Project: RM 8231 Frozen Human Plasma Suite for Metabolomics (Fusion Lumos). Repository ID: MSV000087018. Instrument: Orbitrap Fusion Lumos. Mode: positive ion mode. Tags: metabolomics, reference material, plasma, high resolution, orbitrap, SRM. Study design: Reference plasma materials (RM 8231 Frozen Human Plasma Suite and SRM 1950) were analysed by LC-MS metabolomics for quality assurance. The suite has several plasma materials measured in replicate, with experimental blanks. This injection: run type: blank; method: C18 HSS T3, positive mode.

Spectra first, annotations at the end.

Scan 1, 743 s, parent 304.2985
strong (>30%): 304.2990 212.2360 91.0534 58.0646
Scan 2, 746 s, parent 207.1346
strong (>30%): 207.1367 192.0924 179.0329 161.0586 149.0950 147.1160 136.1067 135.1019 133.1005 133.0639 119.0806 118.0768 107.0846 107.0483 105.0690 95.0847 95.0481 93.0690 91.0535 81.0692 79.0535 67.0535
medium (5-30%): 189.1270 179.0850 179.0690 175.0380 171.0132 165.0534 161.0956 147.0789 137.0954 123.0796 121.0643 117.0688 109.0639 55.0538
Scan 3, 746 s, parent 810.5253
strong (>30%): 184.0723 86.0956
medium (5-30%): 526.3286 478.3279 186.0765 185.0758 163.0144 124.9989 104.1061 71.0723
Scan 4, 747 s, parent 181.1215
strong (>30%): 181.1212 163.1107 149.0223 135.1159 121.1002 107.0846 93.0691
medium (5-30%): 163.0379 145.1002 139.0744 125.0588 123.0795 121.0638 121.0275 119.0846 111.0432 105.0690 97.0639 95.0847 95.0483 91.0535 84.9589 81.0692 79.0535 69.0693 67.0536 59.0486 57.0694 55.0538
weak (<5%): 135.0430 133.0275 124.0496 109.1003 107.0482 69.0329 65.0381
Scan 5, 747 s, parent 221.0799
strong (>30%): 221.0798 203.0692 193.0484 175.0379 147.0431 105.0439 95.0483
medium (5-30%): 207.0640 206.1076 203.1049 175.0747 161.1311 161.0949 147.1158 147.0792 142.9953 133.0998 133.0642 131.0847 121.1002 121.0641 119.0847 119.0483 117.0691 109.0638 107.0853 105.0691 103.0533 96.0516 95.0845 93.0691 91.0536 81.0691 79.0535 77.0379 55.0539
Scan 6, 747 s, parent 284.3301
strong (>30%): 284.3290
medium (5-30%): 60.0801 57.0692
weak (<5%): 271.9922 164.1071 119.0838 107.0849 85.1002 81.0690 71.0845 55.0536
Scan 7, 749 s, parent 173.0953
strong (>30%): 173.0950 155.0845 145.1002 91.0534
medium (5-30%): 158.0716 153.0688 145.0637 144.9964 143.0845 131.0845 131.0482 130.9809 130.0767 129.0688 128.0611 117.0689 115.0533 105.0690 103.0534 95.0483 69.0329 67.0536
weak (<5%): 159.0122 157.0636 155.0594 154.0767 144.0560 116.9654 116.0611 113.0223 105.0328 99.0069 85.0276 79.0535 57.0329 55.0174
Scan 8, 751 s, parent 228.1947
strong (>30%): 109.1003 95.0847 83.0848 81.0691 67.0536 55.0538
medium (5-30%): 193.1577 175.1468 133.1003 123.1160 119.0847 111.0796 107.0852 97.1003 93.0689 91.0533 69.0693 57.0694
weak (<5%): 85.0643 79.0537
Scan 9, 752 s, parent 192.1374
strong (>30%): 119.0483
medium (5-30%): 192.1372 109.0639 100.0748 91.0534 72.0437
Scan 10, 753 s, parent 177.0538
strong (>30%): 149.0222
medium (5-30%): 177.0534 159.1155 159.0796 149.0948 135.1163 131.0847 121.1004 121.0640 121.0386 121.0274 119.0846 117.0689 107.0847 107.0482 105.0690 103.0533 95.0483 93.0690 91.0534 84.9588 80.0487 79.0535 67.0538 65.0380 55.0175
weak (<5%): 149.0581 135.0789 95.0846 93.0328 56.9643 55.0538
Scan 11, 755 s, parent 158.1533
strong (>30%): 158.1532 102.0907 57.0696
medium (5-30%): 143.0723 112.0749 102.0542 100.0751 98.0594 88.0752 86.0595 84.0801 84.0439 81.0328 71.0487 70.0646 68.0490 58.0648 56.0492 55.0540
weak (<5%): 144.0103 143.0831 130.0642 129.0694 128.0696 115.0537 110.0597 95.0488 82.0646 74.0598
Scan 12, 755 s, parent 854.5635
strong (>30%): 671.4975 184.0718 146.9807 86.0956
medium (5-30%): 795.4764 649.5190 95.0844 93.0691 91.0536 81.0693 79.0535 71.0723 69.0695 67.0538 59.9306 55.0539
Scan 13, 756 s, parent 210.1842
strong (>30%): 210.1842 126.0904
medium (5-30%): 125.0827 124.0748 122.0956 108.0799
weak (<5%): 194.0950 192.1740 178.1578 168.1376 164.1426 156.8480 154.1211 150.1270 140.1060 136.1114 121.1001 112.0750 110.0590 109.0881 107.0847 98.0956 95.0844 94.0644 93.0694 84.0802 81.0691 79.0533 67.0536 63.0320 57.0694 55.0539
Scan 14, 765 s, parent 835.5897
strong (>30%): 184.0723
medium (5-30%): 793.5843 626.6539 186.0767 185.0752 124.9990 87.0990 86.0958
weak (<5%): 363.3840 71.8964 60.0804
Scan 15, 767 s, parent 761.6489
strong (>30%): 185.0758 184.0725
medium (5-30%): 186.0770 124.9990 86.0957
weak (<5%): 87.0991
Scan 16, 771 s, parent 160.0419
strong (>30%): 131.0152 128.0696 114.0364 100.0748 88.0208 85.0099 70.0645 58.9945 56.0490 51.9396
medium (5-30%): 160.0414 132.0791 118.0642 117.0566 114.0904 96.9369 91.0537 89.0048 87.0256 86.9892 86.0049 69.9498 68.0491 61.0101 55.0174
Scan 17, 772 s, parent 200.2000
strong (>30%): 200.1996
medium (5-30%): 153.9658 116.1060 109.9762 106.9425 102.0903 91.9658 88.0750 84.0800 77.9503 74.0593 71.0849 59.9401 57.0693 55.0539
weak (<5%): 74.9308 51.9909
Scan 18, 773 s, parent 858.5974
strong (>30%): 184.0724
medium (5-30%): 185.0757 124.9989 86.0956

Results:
1 (304.2985): The ion is C21H38N+. Class: Benzene and substituted derivatives.
Assigned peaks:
- m/z 58.0646 C3H8N+
- m/z 91.0534 C7H7+
- m/z 212.2360 C14H30N+
- m/z 304.2990 C21H38N+ precursor
2 (207.1346): The ion is C13H19O2+.
Assigned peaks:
- m/z 55.0538 C4H7+
- m/z 67.0535 C5H7+
- m/z 79.0535 C6H7+
- m/z 81.0692 C6H9+
- m/z 91.0535 C7H7+
- m/z 93.0690 C7H9+
- m/z 95.0481 C6H7O+
- m/z 95.0847 C7H11+
- m/z 105.0690 C8H9+
- m/z 107.0483 C7H7O+
- m/z 107.0846 C8H11+
- m/z 109.0639 C7H9O+
- m/z 117.0688 C9H9+
- m/z 118.0768 C9H10+•
- m/z 121.0643 C8H9O+
- m/z 123.0796 C8H11O+
- m/z 133.0639 C9H9O+
- m/z 133.1005 C10H13+
- m/z 137.0954 C9H13O+
- m/z 147.0789 C10H11O+
- m/z 147.1160 C11H15+
- m/z 149.0950 C10H13O+
- m/z 161.0956 C11H13O+
- m/z 207.1367 C13H19O2+ precursor
3 (810.5253): The ion is C44H77NO10P+. Class: Glycerophospholipids.
Assigned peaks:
- m/z 86.0956 C5H12N+
- m/z 104.1061 C5H14NO+
- m/z 124.9989 C2H6O4P+
- m/z 163.0144 C5H8O4P+
- m/z 184.0723 C5H15NO4P+
Structure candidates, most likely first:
- CCCCCC=CCC1C=CC(=O)C1=CC1OC1CCCC(=O)OC(COC(=O)CCCCCCCCCCCCCCC)COP(=O)(O)OCC[N+](C)(C)C as [M]+ (0.09)
- CCC=CCC=CC=CC(O)CCCCCCCC(=O)OCC(COP(=O)(O)OCC[N+](C)(C)C)OC(=O)CCCCCCCCc1oc(CCC)c(C)c1C as [M+H]+ (0.05)
- CCC=CCC=CC=CC(O)CCCCCCCC(=O)OC(COC(=O)CCCCCCCCc1oc(CCC)c(C)c1C)COP(=O)(O)OCC[N+](C)(C)C as [M+H]+ (0.04)
- CCC=CCC(O)C=CC=CCCCCCCCC(=O)OCC(COP(=O)(O)OCC[N+](C)(C)C)OC(=O)CCCCCCCCc1oc(CCC)c(C)c1C as [M+H]+ (0.03)
- something else (0.79)
4 (181.1215): The ion is C11H17O2+.
Assigned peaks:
- m/z 55.0538 C4H7+
- m/z 57.0694 C4H9+
- m/z 59.0486 C3H7O+
- m/z 65.0381 C5H5+
- m/z 67.0536 C5H7+
- m/z 69.0329 C4H5O+
- m/z 69.0693 C5H9+
- m/z 79.0535 C6H7+
- m/z 81.0692 C6H9+
- m/z 91.0535 C7H7+
- m/z 93.0691 C7H9+
- m/z 95.0483 C6H7O+
- m/z 95.0847 C7H11+
- m/z 97.0639 C6H9O+
- m/z 105.0690 C8H9+
- m/z 107.0482 C7H7O+
- m/z 107.0846 C8H11+
- m/z 109.1003 C8H13+
- m/z 111.0432 C6H7O2+
- m/z 119.0846 C9H11+
- m/z 121.0638 C8H9O+
- m/z 121.1002 C9H13+
- m/z 123.0795 C8H11O+
- m/z 125.0588 C7H9O2+
- m/z 135.1159 C10H15+
- m/z 139.0744 C8H11O2+
- m/z 145.1002 C11H13+
- m/z 163.1107 C11H15O+
- m/z 181.1212 C11H17O2+ precursor
5 (221.0799): The ion is C12H13O4+.
Assigned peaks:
- m/z 55.0539 C4H7+
- m/z 77.0379 C6H5+
- m/z 79.0535 C6H7+
- m/z 81.0691 C6H9+
- m/z 91.0536 C7H7+
- m/z 93.0691 C7H9+
- m/z 95.0483 C6H7O+
- m/z 103.0533 C8H7+
- m/z 105.0691 C8H9+
- m/z 107.0853 C8H11+
- m/z 109.0638 C7H9O+
- m/z 117.0691 C9H9+
- m/z 119.0483 C8H7O+
- m/z 119.0847 C9H11+
- m/z 121.0641 C8H9O+
- m/z 121.1002 C9H13+
- m/z 131.0847 C10H11+
- m/z 133.0642 C9H9O+
- m/z 133.0998 C10H13+
- m/z 147.0431 C9H7O2+
- m/z 147.0792 C10H11O+
- m/z 175.0379 C10H7O3+
- m/z 175.0747 C11H11O2+
- m/z 193.0484 C10H9O4+
- m/z 203.0692 C12H11O3+
- m/z 207.0640 C11H11O4+
- m/z 221.0798 C12H13O4+ precursor
6 (284.3301): The ion is C19H42N+. Class: Organonitrogen compounds.
Assigned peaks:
- m/z 55.0536 C4H7+
- m/z 57.0692 C4H9+
- m/z 60.0801 C3H10N+
- m/z 71.0845 C5H11+
- m/z 85.1002 C6H13+
- m/z 284.3290 C19H42N+ precursor
7 (173.0953): The ion is C12H13O+.
Assigned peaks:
- m/z 55.0174 C3H3O+
- m/z 57.0329 C3H5O+
- m/z 67.0536 C5H7+
- m/z 69.0329 C4H5O+
- m/z 79.0535 C6H7+
- m/z 91.0534 C7H7+
- m/z 95.0483 C6H7O+
- m/z 103.0534 C8H7+
- m/z 105.0328 C7H5O+
- m/z 105.0690 C8H9+
- m/z 115.0533 C9H7+
- m/z 117.0689 C9H9+
- m/z 128.0611 C10H8+•
- m/z 129.0688 C10H9+
- m/z 130.0767 C10H10+•
- m/z 131.0482 C9H7O+
- m/z 131.0845 C10H11+
- m/z 143.0845 C11H11+
- m/z 144.0560 C10H8O+•
- m/z 145.0637 C10H9O+
- m/z 145.1002 C11H13+
- m/z 154.0767 C12H10+•
- m/z 155.0845 C12H11+
- m/z 157.0636 C11H9O+
- m/z 158.0716 C11H10O+•
- m/z 173.0950 C12H13O+ precursor
8 (228.1947): The ion is C13H26NO2+.
Assigned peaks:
- m/z 55.0538 C4H7+
- m/z 57.0694 C4H9+
- m/z 67.0536 C5H7+
- m/z 69.0693 C5H9+
- m/z 79.0537 C6H7+
- m/z 81.0691 C6H9+
- m/z 83.0848 C6H11+
- m/z 85.0643 C5H9O+
- m/z 91.0533 C7H7+
- m/z 93.0689 C7H9+
- m/z 95.0847 C7H11+
- m/z 97.1003 C7H13+
- m/z 107.0852 C8H11+
- m/z 109.1003 C8H13+
- m/z 111.0796 C7H11O+
- m/z 119.0847 C9H11+
- m/z 123.1160 C9H15+
- m/z 133.1003 C10H13+
- m/z 175.1468 C13H19+
- m/z 193.1577 C13H21O+
9 (192.1374): DEET, C12H17NO, [M+H]+, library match (level 2). SMILES CCN(CC)C(=O)c1cccc(C)c1. Compound class: Benzenoids / Benzene and substituted derivatives.
Assigned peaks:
- m/z 72.0437 C3H6NO+
- m/z 91.0534 C7H7+ from *c1cccc(C)c1
- m/z 100.0748 C5H10NO+ from *C(=O)N(CC)CC
- m/z 109.0639 C7H9O+
- m/z 119.0483 C8H7O+ from *C(=O)c1cccc(C)c1
- m/z 192.1372 C12H18NO+ precursor
10 (177.0538): The ion is C10H9O3+. May be an in-source fragment.
Assigned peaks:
- m/z 55.0175 C3H3O+
- m/z 65.0380 C5H5+
- m/z 79.0535 C6H7+
- m/z 91.0534 C7H7+
- m/z 93.0328 C6H5O+
- m/z 93.0690 C7H9+
- m/z 95.0483 C6H7O+
- m/z 103.0533 C8H7+
- m/z 105.0690 C8H9+
- m/z 107.0482 C7H7O+
- m/z 121.0274 C7H5O2+
- m/z 121.0640 C8H9O+
- m/z 149.0222 C8H5O3+
- m/z 149.0581 C9H9O2+
- m/z 177.0534 C10H9O3+ precursor
11 (158.1533): Likely formula C9H19NO ([M+H]+, ion C9H20NO+).
Assigned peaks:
- m/z 55.0540 C4H7+
- m/z 56.0492 C3H6N+
- m/z 57.0696 C4H9+
- m/z 58.0648 C3H8N+
- m/z 68.0490 C4H6N+
- m/z 70.0646 C4H8N+
- m/z 71.0487 C4H7O+
- m/z 74.0598 C3H8NO+
- m/z 82.0646 C5H8N+
- m/z 84.0801 C5H10N+
- m/z 86.0595 C4H8NO+
- m/z 88.0752 C4H10NO+
- m/z 100.0751 C5H10NO+
- m/z 102.0907 C5H12NO+
- m/z 158.1532 C9H20NO+ precursor
12 (854.5635): Likely formula C48H82NO8P ([M+Na]+, ion C48H82NNaO8P+). Class: Glycerophospholipids.
Assigned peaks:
- m/z 55.0539 C4H7+
- m/z 67.0538 C5H7+
- m/z 69.0695 C5H9+
- m/z 79.0535 C6H7+
- m/z 81.0693 C6H9+
- m/z 86.0956 C5H12N+
- m/z 91.0536 C7H7+
- m/z 93.0691 C7H9+
- m/z 95.0844 C7H11+
- m/z 146.9807 C2H5NaO4P+
13 (210.1842): The ion is C13H24NO+.
Assigned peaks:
- m/z 55.0539 C4H7+
- m/z 57.0694 C4H9+
- m/z 67.0536 C5H7+
- m/z 79.0533 C6H7+
- m/z 81.0691 C6H9+
- m/z 84.0802 C5H10N+
- m/z 93.0694 C7H9+
- m/z 94.0644 C6H8N+
- m/z 95.0844 C7H11+
- m/z 98.0956 C6H12N+
- m/z 107.0847 C8H11+
- m/z 108.0799 C7H10N+
- m/z 110.0590 C6H8NO+
- m/z 112.0750 C6H10NO+
- m/z 121.1001 C9H13+
- m/z 122.0956 C8H12N+
- m/z 124.0748 C7H10NO+
- m/z 126.0904 C7H12NO+
- m/z 136.1114 C9H14N+
- m/z 140.1060 C8H14NO+
- m/z 150.1270 C10H16N+
- m/z 154.1211 C9H16NO+
- m/z 164.1426 C11H18N+
- m/z 168.1376 C10H18NO+
- m/z 178.1578 C12H20N+
- m/z 192.1740 C13H22N+
- m/z 210.1842 C13H24NO+ precursor
14 (835.5897): No annotation.
15 (761.6489): Lipid: SM 38:0;O2 (C43H89N2O6P, [M+H]+).
Assigned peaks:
- m/z 86.0957 C5H12N+
- m/z 124.9990 C2H6O4P+
- m/z 184.0725 C5H15NO4P+
16 (160.0419): The ion is C6H10NO2S+.
Assigned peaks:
- m/z 55.0174 C3H3O+
- m/z 56.0490 C3H6N+
- m/z 58.9945 C2H3S+
- m/z 61.0101 C2H5S+
- m/z 68.0491 C4H6N+
- m/z 70.0645 C4H8N+
- m/z 85.0099 C4H5S+
- m/z 86.0049 C3H4NS+
- m/z 86.9892 C3H3OS+
- m/z 87.0256 C4H7S+
- m/z 88.0208 C3H6NS+
- m/z 89.0048 C3H5OS+
- m/z 100.0748 C5H10NO+
- m/z 114.0364 C5H8NS+
- m/z 128.0696 C6H10NO2+
- m/z 131.0152 C5H7O2S+
- m/z 160.0414 C6H10NO2S+ precursor
17 (200.2000): Likely formula C12H25NO ([M+H]+, ion C12H26NO+).
Assigned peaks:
- m/z 55.0539 C4H7+
- m/z 57.0693 C4H9+
- m/z 71.0849 C5H11+
- m/z 74.0593 C3H8NO+
- m/z 84.0800 C5H10N+
- m/z 88.0750 C4H10NO+
- m/z 102.0903 C5H12NO+
- m/z 116.1060 C6H14NO+
- m/z 200.1996 C12H26NO+ precursor
Structure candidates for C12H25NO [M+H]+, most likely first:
- Dodecanamide, CCCCCCCCCCCC(N)=O (0.36)
- something else (0.64)
18 (858.5974): Lipid: PC 42:8 (C50H84NO8P, [M+H]+).
Assigned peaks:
- m/z 86.0956 C5H12N+
- m/z 124.9989 C2H6O4P+
- m/z 184.0724 C5H15NO4P+
